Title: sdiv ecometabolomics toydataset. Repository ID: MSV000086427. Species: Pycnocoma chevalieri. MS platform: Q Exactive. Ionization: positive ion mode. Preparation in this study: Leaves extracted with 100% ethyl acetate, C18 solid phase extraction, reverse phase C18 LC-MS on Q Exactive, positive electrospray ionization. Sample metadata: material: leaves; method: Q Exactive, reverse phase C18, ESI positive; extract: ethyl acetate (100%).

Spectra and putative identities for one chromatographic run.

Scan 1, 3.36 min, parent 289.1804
≤ 15 %:
57.0345 [C3H5O+],67.0551 [C5H7+],79.0548 [C6H7+],81.0705 [C6H9+],91.0547 [C7H7+],105.0702 [C8H9+],107.0494 [C7H7O+],119.0860 [C9H11+],135.0808 [C9H11O+],147.0804 [C10H11O+],233.1544 [C15H21O2+ loss of C3H4O]
> 15 %:
159.0807 [C11H11O+],271.1696 [C18H23O2+ loss of H2O],289.1800 [C18H25O3+ precursor]
-> The ion is C18H25O3+. May be an in-source fragment. Estimated probability 1.00.

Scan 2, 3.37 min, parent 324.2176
≤ 15 %:
57.0345 [C3H5O+],67.0554 [C5H7+],79.0549 [C6H7+],81.0709 [C6H9+],109.0653 [C7H9O+],125.0963 [C8H13O+],135.0808 [C9H11O+],215.1434 [C15H19O+],233.1541 [C15H21O2+ loss of C3H9NO2],307.1912 [C18H27O4+ loss of NH3]
> 15 %:
97.1019 [C7H13+],159.0806 [C11H11O+],271.1697 [C18H23O2+ loss of 2 H2O + NH3],289.1803 [C18H25O3+ loss of H2O + NH3]
-> The ion is C18H30NO4+. Estimated probability 1.00.

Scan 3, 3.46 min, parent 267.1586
≤ 15 %:
79.0546 [C6H7+],81.0703 [C6H9+],95.0858 [C7H11+],107.0857 [C8H11+],109.0648 [C7H9O+],111.0443 [C6H7O2+],185.1322 [C14H17+ loss of CH6O4],203.1425 [C14H19O+ loss of CH2O2 + H2O],213.1266 [C15H17O+ loss of 3 H2O],221.1530 [C14H21O2+ loss of CH2O2],231.1375 [C15H19O2+ loss of 2 H2O]
> 15 %:
137.0595 [C8H9O2+],249.1478 [C15H21O3+ loss of H2O],267.1585 [C15H23O4+ precursor]
-> The ion is C15H23O4+. Estimated probability 1.00.

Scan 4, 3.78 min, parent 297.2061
≤ 15 %:
107.0859 [C8H11+],121.1012 [C9H13+],135.1166 [C10H15+],232.9266
> 15 %:
67.0551 [C5H7+],69.0706 [C5H9+],81.0705 [C6H9+],95.0859 [C7H11+],111.0444 [C6H7O2+],125.0597 [C7H9O2+],233.1896 [C16H25O+ loss of CH2O2 + H2O],251.2003 [C16H27O2+ loss of CH2O2],279.1954 [C17H27O3+ loss of H2O],297.2055 [C17H29O4+ precursor]
-> The ion is C17H29O4+. Estimated probability 0.99.

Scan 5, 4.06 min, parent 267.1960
≤ 15 %:
79.0549 [C6H7+],81.0704 [C6H9+],91.0549 [C7H7+],93.0705 [C7H9+],107.0497 [C7H7O+],133.1012 [C10H13+],135.0804 [C9H11O+],161.0963,167.1068 [C10H15O2+]
> 15 %:
71.0865 [C5H11+],99.0811 [C6H11O+],149.0962 [C10H13O+],151.1118 [C10H15O+],249.1844 [C16H25O2+ loss of H2O]
-> The ion is C16H27O3+. Estimated probability 1.00.

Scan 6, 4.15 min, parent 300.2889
≤ 15 %:
57.0707 [C4H9+],63.0148,71.0862 [C5H11+],85.1015 [C6H13+],89.0597,102.0552,104.0290,283.8278
> 15 %:
58.0659 [C3H8N+],104.0708 [C4H10NO2+],300.2887 [C18H38NO2+ precursor]
-> The ion is C18H38NO2+. Estimated probability 1.00.
Ranked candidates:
  laurcetium, CCCCCCCCCCCC[N+](C)(C)CC(=O)OCC as [M]+ 0.06
  carboxymethyl-dimethyl-tetradecylazanium, CCCCCCCCCCCCCC[N+](C)(C)CC(=O)O as [M+H]+ 0.04
  not listed 0.90

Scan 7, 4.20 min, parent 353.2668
> 15 %:
67.0548 [C5H7+],79.0545 [C6H7+],81.0703 [C6H9+],93.0698 [C7H9+],95.0856 [C7H11+],107.0853 [C8H11+],121.1008 [C9H13+],147.1159,149.1318 [C11H17+],173.1318 [C13H17+],243.2094,259.2041,261.2202 [C18H29O+ loss of C3H8O3],353.2653 [C21H37O4+ precursor]
-> [M+H]+ of MG 18:3, C21H36O4. Estimated probability 0.92.

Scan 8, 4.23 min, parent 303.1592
≤ 15 %:
72.0511,75.9044,81.0708 [C6H9+],90.9778,105.0702 [C8H9+],107.0864 [C8H11+],123.0808 [C8H11O+],125.0962 [C8H13O+],151.0755 [C9H11O2+],257.1536 [C17H21O2+ loss of CH2O2],285.1501 [C18H21O3+ loss of H2O]
> 15 %:
179.0705 [C10H11O3+],303.1594 [C18H23O4+ precursor]
-> The ion is C18H23O4+. Estimated probability 0.99.

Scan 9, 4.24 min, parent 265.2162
≤ 15 %:
69.0705 [C5H9+],121.1013 [C9H13+],137.1321 [C10H17+],195.1376 [C12H19O2+ loss of C5H10]
> 15 %:
62.0194,67.0551 [C5H7+],81.0705 [C6H9+],93.0703 [C7H9+],95.0861 [C7H11+],107.0857 [C8H11+],109.1015 [C8H13+],123.1170 [C9H15+],223.9438,265.2160 [C17H29O2+ precursor]
-> The ion is C17H29O2+. Estimated probability 1.00.

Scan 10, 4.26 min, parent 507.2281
≤ 15 %:
79.0549 [C6H7+ from *c1ccccc1],91.0547 [C7H7+ benzyl/tropylium],95.0496 [C6H7O+],122.0602 [C7H8NO+ from *NC(=O)c1ccccc1],134.0965 [C9H12N+],224.1068 [C15H14NO+ from *C(Cc1ccccc1)NC(=O)c1ccccc1],239.1063 [C16H15O2+],252.1015 [C16H14NO2+]
> 15 %:
105.0339 [C7H5O+ benzoyl],117.0701 [C9H9+],238.1224 [C16H16NO+ from *CC(Cc1ccccc1)NC(=O)c1ccccc1],256.1329 [C16H18NO2+]
-> Asperphenamate, C32H30N2O4, [M+H]+, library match (level 2). SMILES O=C(NC(COC(=O)C(Cc1ccccc1)NC(=O)c1ccccc1)Cc1ccccc1)c1ccccc1

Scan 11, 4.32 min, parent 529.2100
≤ 15 %:
79.0548,92.0032,105.0340 [C7H5O+ benzoyl],117.0703 [C9H9+],122.0604 [C7H8NO+ from *NC(=O)c1ccccc1],142.0628,175.0476,260.1049 [C16H15NNaO+],275.1702,347.0722,524.8214
> 15 %:
238.1227 [C16H16NO+ from *CC(Cc1ccccc1)NC(=O)c1ccccc1],292.0945 [C16H15NNaO3+],529.2102 [C32H30N2NaO4+ precursor]
-> C32H30N2O4, seen as [M+Na]+. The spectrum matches Asperphenamate, O=C(NC(COC(=O)C(Cc1ccccc1)NC(=O)c1ccccc1)Cc1ccccc1)c1ccccc1 (MSI level 2).

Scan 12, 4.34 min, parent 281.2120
≤ 15 %:
67.0554 [C5H7+],81.0709 [C6H9+],93.0708 [C7H9+],95.0862 [C7H11+],107.0499,133.0655,147.1172 [C11H15+],151.1126 [C10H15O+]
> 15 %:
71.0866 [C5H11+],91.0550 [C7H7+],99.0812 [C6H11O+],163.1122 [C11H15O+],165.1282 [C11H17O+],263.2011 [C17H27O2+ loss of H2O]
-> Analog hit: FA 18:2;O | [M+H]+ | delta -16.0313 | -CH4. That gives C17H28O3 ([M+H]+). The scaffold is a hypothesis.

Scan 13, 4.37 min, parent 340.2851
≤ 15 %:
67.0548,69.0707,81.0705 [C6H9+],95.0863,107.0857,109.1016,134.0963,136.1119,153.1277,184.1332 [C10H18NO2+],322.2739 [C20H36NO2+ loss of H2O]
> 15 %:
62.0610 [C2H8NO+],198.1489 [C11H20NO2+],340.2849 [C20H38NO3+ precursor]
-> Likely formula C20H37NO3 ([M+H]+, ion C20H38NO3+). Estimated probability 0.94.

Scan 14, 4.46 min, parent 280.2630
≤ 15 %:
55.0549 [C4H7+],137.1322 [C10H17+],280.2635 [C18H34NO+ precursor]
> 15 %:
67.0550 [C5H7+],68.0582,69.0707 [C5H9+],81.0705 [C6H9+],82.0738,83.0861 [C6H11+],95.0860 [C7H11+],96.0891,109.1015 [C8H13+],123.1171 [C9H15+],245.2255 [C18H29+ loss of H2O + NH3]
-> The ion is C18H34NO+. Estimated probability 0.95.

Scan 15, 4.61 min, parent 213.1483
> 15 %:
67.0550 [C5H7+],69.0706 [C5H9+],79.0549 [C6H7+],81.0704 [C6H9+],83.0860 [C6H11+],93.0704 [C7H9+],95.0858 [C7H11+],107.0858 [C8H11+],121.1013 [C9H13+ loss of C3H8O3],133.1013 [C10H13+ loss of C2H8O3],135.1169 [C10H15+ loss of C2H6O3],149.1323 [C11H17+ loss of CH2O2 + H2O],159.1167 [C12H15+ loss of 3 H2O],195.1376 [C12H19O2+ loss of H2O]
-> The ion is C12H21O3+. Estimated probability 1.00.

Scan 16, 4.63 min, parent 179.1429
≤ 15 %:
83.0859 [C6H11+ loss of C6H8O]
> 15 %:
67.0550 [C5H7+],79.0548 [C6H7+],81.0705 [C6H9+ loss of C6H10O],83.0498 [C5H7O+ loss of C7H12],91.0546 [C7H7+ loss of C5H12O],93.0704 [C7H9+ loss of C5H10O],95.0860 [C7H11+ loss of C5H8O],97.0652 [C6H9O+ loss of C6H10],105.0704 [C8H9+ loss of C4H10O],119.0857 [C9H11+ loss of C3H8O],133.1012 [C10H13+ loss of C2H6O],161.1322 [C12H17+ loss of H2O],179.1425 [C12H19O+ precursor]
-> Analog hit: FA 18:2 | [M+H-H2O]+ | delta -84.0939 | -C6H12. Ion formula C12H19O+. The link is tentative.

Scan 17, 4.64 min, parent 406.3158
> 15 %:
67.0550 [C5H7+],81.0705 [C6H9+],93.0704 [C7H9+],95.0859 [C7H11+],109.1014 [C8H13+],119.0858 [C9H11+],121.1013 [C9H13+],123.1169 [C9H15+],133.1011 [C10H13+],229.1432,245.2261 [C18H29+],263.2366 [C18H31O+],337.2729,355.2838
-> Likely formula C21H40O6 ([M+NH4]+, ion C21H44NO6+). Estimated probability 0.94.

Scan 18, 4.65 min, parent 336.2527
≤ 15 %:
55.0550 [C4H7+],79.0547 [C6H7+],121.1011 [C9H13+],135.1169 [C10H15+]
> 15 %:
67.0549 [C5H7+],69.0707 [C5H9+],81.0705 [C6H9+],93.0704 [C7H9+],95.0858 [C7H11+],107.0857 [C8H11+],277.2165 [C18H29O2+ loss of C2H5NO],294.2434 [C18H32NO2+ loss of C2H2O],308.2586 [C19H34NO2+ loss of CO],336.2536 [C20H34NO3+ precursor]
-> The ion is C20H34NO3+. Estimated probability 1.00.

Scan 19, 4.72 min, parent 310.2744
≤ 15 %:
55.0552 [C4H7+],58.0295 [C2H4NO+],67.0549 [C5H7+],81.0702 [C6H9+],83.0862 [C6H11+],95.0859 [C7H11+],109.1016 [C8H13+],135.1162 [C10H15+],168.1373,170.1552 [C10H20NO+]
> 15 %:
69.0706 [C5H9+],93.0700 [C7H9+],184.1327 [C10H18NO2+],310.2734 [C19H36NO2+ precursor]
-> The ion is C19H36NO2+. Estimated probability 0.98.

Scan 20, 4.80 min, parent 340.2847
≤ 15 %:
67.0550 [C5H7+],69.0708 [C5H9+],79.0549 [C6H7+],81.0342 [C5H5O+],81.0706 [C6H9+],93.0705 [C7H9+],95.0496 [C6H7O+],107.0859 [C8H11+],147.1167 [C11H15+],149.1325 [C11H17+],161.1327 [C12H17+]
> 15 %:
151.1119 [C10H15O+],277.2161 [C18H29O2+ loss of C2H9NO],295.2266 [C18H31O3+ loss of C2H7N]
-> Likely formula C20H34O3 ([M+NH4]+, ion C20H38NO3+). Estimated probability 0.93.
